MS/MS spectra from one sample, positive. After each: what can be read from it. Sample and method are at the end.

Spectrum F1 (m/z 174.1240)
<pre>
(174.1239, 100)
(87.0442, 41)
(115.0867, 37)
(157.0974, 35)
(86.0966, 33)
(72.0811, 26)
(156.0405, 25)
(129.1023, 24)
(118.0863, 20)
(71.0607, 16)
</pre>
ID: Fragments: 157.0974 C7H13N2O2+, 115.0867 C5H11N2O+, 87.0442 C4H7O2+. Ion C7H16N3O2+, likely [M+H]+ of C7H15N3O2; structure open. Likely class: Carboxylic acids and derivatives. Retention time: 0.4 min.
Structure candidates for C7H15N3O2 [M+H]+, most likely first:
CN=C(NC)NCCCC(=O)O (in silico) 0.12
none of these 0.88

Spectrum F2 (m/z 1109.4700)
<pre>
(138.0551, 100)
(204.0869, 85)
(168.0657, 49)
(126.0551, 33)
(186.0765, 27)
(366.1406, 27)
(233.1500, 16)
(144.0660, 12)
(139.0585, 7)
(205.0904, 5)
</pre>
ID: No confident match or formula. Retention time: 0.6 min.

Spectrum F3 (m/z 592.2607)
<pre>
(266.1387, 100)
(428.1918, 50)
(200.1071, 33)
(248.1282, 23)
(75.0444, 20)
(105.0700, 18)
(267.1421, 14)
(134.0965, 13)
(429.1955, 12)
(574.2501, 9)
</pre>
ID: Peaks explained: 428.1918 C20H30NO9+, 266.1387 C14H20NO4+, 248.1282 C14H18NO3+, 200.1071 C13H14NO+. Ion C26H42NO14+, likely [M+H]+ of C26H41NO14; structure open. Likely class: Organooxygen compounds. Retention time: 0.6 min.

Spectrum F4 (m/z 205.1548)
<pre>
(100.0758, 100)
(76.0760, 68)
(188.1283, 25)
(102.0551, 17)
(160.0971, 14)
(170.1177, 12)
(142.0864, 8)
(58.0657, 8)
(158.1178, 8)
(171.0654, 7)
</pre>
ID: Composition C9H21N2O3+; not identified further. Retention time: 0.6 min.

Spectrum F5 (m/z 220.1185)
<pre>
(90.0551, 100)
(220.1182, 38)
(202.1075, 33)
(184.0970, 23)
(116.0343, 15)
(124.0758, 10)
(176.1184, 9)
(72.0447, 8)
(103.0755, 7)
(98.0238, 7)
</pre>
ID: Fragments: 202.1075 C9H16NO4+, 184.0970 C9H14NO3+, 124.0758 C7H10NO+, 116.0343 C4H6NO3+, 90.0551 C3H8NO2+, 72.0447 C3H6NO+. [M+H]+ of pantothenic acid (C9H17NO5); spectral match. CC(C)(CO)C(O)C(=O)NCCC(=O)O. (Organic oxygen compounds / Organooxygen compounds). Retention time: 0.6 min.

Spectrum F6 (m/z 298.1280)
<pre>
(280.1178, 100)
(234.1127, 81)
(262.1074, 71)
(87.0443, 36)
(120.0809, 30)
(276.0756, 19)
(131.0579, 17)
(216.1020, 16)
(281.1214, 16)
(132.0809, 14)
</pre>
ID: Ion C14H20NO6+, likely [M+H]+ of C14H19NO6; structure open. Likely class: Carboxylic acids and derivatives. Retention time: 0.6 min.
Structure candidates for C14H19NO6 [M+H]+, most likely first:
O=C(O)C(Cc1ccccc1)NCC1(O)OCC(O)C1O 0.24
O=C(O)C(Cc1ccccc1)NCC(=O)C(O)C(O)CO 0.19
none of these 0.57

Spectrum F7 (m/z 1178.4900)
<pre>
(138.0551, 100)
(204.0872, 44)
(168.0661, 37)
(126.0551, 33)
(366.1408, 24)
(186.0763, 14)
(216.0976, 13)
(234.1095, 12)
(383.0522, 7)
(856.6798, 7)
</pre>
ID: No confident match or formula. Retention time: 0.6 min.

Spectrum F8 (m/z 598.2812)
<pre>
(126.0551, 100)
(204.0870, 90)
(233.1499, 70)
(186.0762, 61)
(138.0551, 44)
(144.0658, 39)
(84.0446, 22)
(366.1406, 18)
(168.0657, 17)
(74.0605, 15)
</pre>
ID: Ion C24H44N3O14+, likely [M+H]+ of C24H43N3O14; structure open. Likely class: Organooxygen compounds. Retention time: 0.6 min.
Structure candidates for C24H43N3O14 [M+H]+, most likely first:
CCC(C)C(NC(=O)C(N)C(C)OC1OC(CO)C(O)C(OC2OC(CO)C(O)C(O)C2O)C1NC(C)=O)C(=O)O (in silico) 0.08
CC(=O)NC1C(OC(C)C(N)C(=O)NC(CC(C)C)C(=O)O)OC(CO)C(O)C1OC1OC(CO)C(O)C(O)C1O (in silico) 0.04
none of these 0.88

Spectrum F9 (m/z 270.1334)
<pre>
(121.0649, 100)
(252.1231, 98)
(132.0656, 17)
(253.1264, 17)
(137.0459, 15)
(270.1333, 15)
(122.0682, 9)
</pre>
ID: Ion C13H20NO5+, likely [M+H]+ of C13H19NO5; structure open. Likely class: Phenols. Retention time: 0.4 min.

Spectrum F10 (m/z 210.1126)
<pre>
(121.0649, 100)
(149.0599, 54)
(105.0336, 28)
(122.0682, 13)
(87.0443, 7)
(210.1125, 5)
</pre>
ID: Composition C11H16NO3+; not identified further. Retention time: 0.6 min.

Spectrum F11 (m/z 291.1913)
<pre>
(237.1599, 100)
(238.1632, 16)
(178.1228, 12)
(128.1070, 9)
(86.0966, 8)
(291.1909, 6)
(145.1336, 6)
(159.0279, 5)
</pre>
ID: Assigned ions: 237.1599 C13H21N2O2+, 178.1228 C11H16NO+, 128.1070 C7H14NO+, 86.0966 C5H12N+. Ion C13H27N2O5+, likely [M+H]+ of C13H26N2O5; structure open. Retention time: 0.4 min.

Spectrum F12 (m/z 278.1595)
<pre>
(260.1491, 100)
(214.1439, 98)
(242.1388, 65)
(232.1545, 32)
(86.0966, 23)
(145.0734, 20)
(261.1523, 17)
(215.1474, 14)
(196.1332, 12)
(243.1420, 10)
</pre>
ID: Peaks explained: 260.1491 C12H22NO5+, 214.1439 C11H20NO3+. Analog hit: a known compound | CC(C)CC(NC(C=O)C(O)C(O)C(O)CO)C(=O)O | [M+H]+ | delta -15.9949 | -O. So [M+H]+ of C12H23NO6. Treat the relationship as a lead only. Retention time: 0.5 min.

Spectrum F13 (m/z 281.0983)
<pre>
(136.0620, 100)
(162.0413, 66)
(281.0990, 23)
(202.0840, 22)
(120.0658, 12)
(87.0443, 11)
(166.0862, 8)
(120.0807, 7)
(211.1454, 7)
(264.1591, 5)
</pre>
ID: Ion C10H13N6O4+, likely [M+H]+ of C10H12N6O4; structure open. Retention time: 1.1 min.
Structure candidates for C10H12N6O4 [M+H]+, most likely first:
3-hydroxy-2-(7H-purin-6-ylcarbamoylamino)butanoic acid, CC(O)C(NC(=O)Nc1ncnc2nc[nH]c12)C(=O)O 0.27
none of these 0.73

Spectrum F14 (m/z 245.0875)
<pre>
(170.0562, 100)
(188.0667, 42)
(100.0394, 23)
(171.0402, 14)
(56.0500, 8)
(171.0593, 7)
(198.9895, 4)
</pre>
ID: Main product ions: 188.0667 C6H10N3O4+, 170.0562 C6H8N3O3+, 100.0394 C4H6NO2+. Ion C8H13N4O5+, likely [M+H]+ of C8H12N4O5; structure open. Likely class: Carboxylic acids and derivatives. Retention time: 0.7 min.

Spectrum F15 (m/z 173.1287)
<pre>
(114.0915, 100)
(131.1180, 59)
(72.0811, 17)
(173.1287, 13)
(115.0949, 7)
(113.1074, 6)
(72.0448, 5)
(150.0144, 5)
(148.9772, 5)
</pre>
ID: C8H16N2O2, seen as [M+H]+. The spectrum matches N-(4-acetamidobutyl)acetamide, CC(=O)NCCCCNC(C)=O (MSI level 2). Belongs to Organic acids and derivatives > Carboxylic acids and derivatives. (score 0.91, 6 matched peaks). Retention time: 0.5 min.

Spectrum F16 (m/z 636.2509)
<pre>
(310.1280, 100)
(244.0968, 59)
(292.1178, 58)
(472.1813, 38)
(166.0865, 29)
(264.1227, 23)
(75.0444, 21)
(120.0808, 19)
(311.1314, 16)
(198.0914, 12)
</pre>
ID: Ion C27H42NO16+, likely [M+H]+ of C27H41NO16; structure open. Likely class: Organooxygen compounds. Retention time: 0.5 min.

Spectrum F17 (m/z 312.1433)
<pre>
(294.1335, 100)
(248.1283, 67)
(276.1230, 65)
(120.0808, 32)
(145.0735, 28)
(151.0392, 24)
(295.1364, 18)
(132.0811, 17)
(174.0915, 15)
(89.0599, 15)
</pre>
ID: Ion C15H22NO6+, likely [M+H]+ of C15H21NO6; structure open. Retention time: 1.3 min.
Structure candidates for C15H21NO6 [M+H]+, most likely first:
CC1OC(O)(CNC(Cc2ccccc2)C(=O)O)C(O)C1O (in silico) 0.13
none of these 0.87

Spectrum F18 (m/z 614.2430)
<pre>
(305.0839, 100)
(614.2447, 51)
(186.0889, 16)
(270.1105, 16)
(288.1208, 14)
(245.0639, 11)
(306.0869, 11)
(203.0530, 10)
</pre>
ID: Ion C26H41NNaO14+, likely [M+Na]+ of C26H41NO14; structure open. Likely class: Organooxygen compounds. Another ion of the same compound would help confirm this. Retention time: 0.7 min.

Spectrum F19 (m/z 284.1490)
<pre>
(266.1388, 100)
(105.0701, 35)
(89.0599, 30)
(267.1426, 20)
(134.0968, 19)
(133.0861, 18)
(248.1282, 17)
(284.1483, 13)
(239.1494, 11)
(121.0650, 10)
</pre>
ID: Assigned ions: 266.1388 C14H20NO4+, 248.1282 C14H18NO3+, 134.0968 C9H12N+, 133.0861 C6H13O3+, 105.0701 C8H9+, 89.0599 C4H9O2+. Ion C14H22NO5+, likely [M+H]+ of C14H21NO5; structure open. Retention time: 1.0 min.

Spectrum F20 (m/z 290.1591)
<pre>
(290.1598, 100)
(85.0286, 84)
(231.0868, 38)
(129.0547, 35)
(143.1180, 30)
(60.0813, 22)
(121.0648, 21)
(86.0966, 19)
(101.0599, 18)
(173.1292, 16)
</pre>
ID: CAR 6:1;O2, C13H23NO6, [M+H]+; acylcarnitine by its class-specific fragments. Retention time: 0.6 min.

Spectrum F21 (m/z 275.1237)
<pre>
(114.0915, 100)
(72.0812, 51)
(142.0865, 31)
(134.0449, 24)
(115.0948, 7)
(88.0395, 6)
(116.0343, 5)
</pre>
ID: Fragments: 142.0865 C7H12NO2+, 134.0449 C4H8NO4+, 114.0915 C6H12NO+, 72.0812 C4H10N+. Ion C11H19N2O6+, likely [M+H]+ of C11H18N2O6; structure open. Likely class: Carboxylic acids and derivatives. Retention time: 0.7 min.

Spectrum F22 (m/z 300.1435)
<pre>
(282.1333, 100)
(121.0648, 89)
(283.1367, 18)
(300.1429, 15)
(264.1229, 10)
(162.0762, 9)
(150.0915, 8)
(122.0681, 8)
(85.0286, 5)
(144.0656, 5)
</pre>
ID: Fragment formulas: 282.1333 C14H20NO5+, 264.1229 C14H18NO4+, 162.0762 C6H12NO4+, 150.0915 C9H12NO+, 121.0648 C8H9O+, 85.0286 C4H5O2+. Ion C14H22NO6+, likely [M+H]+ of C14H21NO6; structure open. Retention time: 0.4 min.
Structure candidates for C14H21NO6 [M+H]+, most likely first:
Oc1ccc(CCNCC2(O)OCC(O)C(O)C2O)cc1 (in silico) 0.06
OCC1OC(O)(CNCCc2ccc(O)cc2)C(O)C1O (in silico) 0.05
none of these 0.89

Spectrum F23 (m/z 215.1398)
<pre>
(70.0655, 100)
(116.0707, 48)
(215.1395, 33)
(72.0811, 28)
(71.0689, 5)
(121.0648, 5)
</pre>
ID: Fragments: 121.0648 C8H9O+, 116.0707 C5H10NO2+, 72.0811 C4H10N+, 70.0655 C4H8N+. Composition C10H19N2O3+; not identified further. Likely class: Carboxylic acids and derivatives. Retention time: 0.4 min.

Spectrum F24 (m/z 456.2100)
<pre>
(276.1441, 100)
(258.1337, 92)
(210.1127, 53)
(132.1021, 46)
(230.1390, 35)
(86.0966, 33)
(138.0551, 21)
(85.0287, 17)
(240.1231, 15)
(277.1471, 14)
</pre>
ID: Ion C18H34NO12+, likely [M+H]+ of C18H33NO12; structure open. Retention time: 0.4 min.
Structure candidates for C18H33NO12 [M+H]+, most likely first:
CC(C)CC(NCC1(O)OCC(O)C(OC2OC(CO)C(O)C(O)C2O)C1O)C(=O)O 0.23
CC(C)CC(NCC1(O)OC(CO)C(OC2OC(CO)C(O)C(O)C2O)C1O)C(=O)O 0.13
none of these 0.64

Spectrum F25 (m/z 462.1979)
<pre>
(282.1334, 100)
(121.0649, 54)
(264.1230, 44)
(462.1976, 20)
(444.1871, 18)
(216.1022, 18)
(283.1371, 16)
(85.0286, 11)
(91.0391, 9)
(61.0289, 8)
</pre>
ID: Ion C20H32NO11+, likely [M+H]+ of C20H31NO11; structure open. Retention time: 0.4 min.
Structure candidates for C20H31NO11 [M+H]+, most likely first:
OCC1OC(OC2C(O)COC(O)(CNCCc3ccc(O)cc3)C2O)C(O)C(O)C1O (in silico) 0.06
OCC1OC(OC2C(CO)OC(O)(CNCCc3ccc(O)cc3)C2O)C(O)C(O)C1O (in silico) 0.04
none of these 0.90

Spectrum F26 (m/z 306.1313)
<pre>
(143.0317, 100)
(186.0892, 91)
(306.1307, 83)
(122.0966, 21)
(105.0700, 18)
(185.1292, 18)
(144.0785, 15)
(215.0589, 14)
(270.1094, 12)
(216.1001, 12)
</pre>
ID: Ion C14H21NNaO5+, likely [M+Na]+ of C14H21NO5; structure open. Retention time: 0.7 min.
Structure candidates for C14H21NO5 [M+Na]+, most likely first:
3,4,5,6-tetrahydroxy-2-(2-phenylethylamino)hexanal, O=CC(NCCc1ccccc1)C(O)C(O)C(O)CO 0.15
none of these 0.85

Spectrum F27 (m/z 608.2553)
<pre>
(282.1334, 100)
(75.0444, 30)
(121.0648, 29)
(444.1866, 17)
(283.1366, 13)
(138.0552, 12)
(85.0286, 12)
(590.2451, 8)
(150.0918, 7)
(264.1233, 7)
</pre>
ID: Fragments: 282.1334 C14H20NO5+, 121.0648 C8H9O+, 75.0444 C3H7O2+. Ion C26H42NO15+, likely [M+H]+ of C26H41NO15; structure open. Likely class: Organooxygen compounds. Retention time: 0.6 min.

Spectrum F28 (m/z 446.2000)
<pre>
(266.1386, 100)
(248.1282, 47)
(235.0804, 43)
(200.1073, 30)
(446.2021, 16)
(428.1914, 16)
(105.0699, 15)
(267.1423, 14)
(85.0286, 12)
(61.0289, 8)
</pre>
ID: Peaks explained: 428.1914 C20H30NO9+, 266.1386 C14H20NO4+, 248.1282 C14H18NO3+, 235.0804 C9H15O7+, 200.1073 C13H14NO+, 105.0699 C8H9+. Ion C20H32NO10+, likely [M+H]+ of C20H31NO10; structure open. Likely class: Organooxygen compounds. Retention time: 0.7 min.

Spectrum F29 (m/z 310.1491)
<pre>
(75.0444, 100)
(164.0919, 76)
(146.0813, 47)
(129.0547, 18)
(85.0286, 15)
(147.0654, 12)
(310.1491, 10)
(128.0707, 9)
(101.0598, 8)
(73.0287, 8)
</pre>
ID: Ion formula probably C12H24NO8+. Retention time: 0.4 min.

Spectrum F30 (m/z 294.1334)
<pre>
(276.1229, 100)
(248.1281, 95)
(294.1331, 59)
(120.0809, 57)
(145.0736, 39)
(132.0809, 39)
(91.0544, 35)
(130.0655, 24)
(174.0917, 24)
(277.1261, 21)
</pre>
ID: Composition C15H20NO5+; not identified further. Retention time: 0.9 min.

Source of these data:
Organism or sample type: Homo sapiens
Instrument: Q Exactive
Sample metadata: material: feces; extract: ethanol-water (9:1); method: C18 reverse phase, positive ESI, Q Exactive; time: day 7
